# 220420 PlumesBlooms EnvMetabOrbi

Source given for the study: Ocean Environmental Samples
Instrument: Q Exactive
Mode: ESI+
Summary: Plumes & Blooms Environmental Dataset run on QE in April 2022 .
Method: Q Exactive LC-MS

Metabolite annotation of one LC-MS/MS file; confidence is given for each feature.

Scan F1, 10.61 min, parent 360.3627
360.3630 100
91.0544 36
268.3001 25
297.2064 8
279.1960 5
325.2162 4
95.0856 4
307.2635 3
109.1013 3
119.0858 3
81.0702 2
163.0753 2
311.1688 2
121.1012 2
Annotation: Cetalkonium, CCCCCCCCCCCCCCCC[N+](C)(C)Cc1ccccc1 or a close isomer (C25H46N, [M]+). Likely class: Benzene and substituted derivatives.
Peaks: 81.0702 C6H9+; 91.0544 C7H7+; 95.0856 C7H11+; 109.1013 C8H13+; 119.0858 C9H11+; 121.1012 C9H13+; 268.3001 C18H38N+ (loss of C7H8); 360.3630 C25H46N+ (precursor)
Structure candidates for C25H46N [M]+, most likely first: Cetalkonium, CCCCCCCCCCCCCCCC[N+](C)(C)Cc1ccccc1 (47%); something else (53%)

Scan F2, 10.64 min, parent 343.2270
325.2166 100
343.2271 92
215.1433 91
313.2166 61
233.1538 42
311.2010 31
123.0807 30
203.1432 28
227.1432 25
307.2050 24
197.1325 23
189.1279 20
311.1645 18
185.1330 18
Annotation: Composition C22H31O3+; not identified further.
Peaks: 123.0807 C8H11O+; 185.1330 C14H17+; 189.1279 C13H17O+; 197.1325 C15H17+; 203.1432 C14H19O+; 215.1433 C15H19O+; 227.1432 C16H19O+; 233.1538 C15H21O2+; 307.2050 C22H27O+ (loss of 2 H2O); 311.2010 C21H27O2+ (loss of CH4O); 313.2166 C21H29O2+ (loss of CH2O); 325.2166 C22H29O2+ (loss of H2O); 343.2271 C22H31O3+ (precursor)

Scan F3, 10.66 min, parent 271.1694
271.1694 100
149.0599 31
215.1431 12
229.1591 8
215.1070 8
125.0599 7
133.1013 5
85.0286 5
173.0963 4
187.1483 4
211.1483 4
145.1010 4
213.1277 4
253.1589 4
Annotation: Composition C18H23O2+; not identified further.
Peaks: 85.0286 C4H5O2+; 125.0599 C7H9O2+; 133.1013 C10H13+; 145.1010 C11H13+; 149.0599 C9H9O2+; 173.0963 C12H13O+ (loss of C6H10O); 187.1483 C14H19+ (loss of C4H4O2); 211.1483 C16H19+ (loss of C2H4O2); 213.1277 C15H17O+ (loss of C3H6O); 215.1070 C14H15O2+ (loss of C4H8); 215.1431 C15H19O+ (loss of C3H4O); 229.1591 C16H21O+ (loss of C2H2O); 253.1589 C18H21O+ (loss of H2O); 271.1694 C18H23O2+ (precursor)
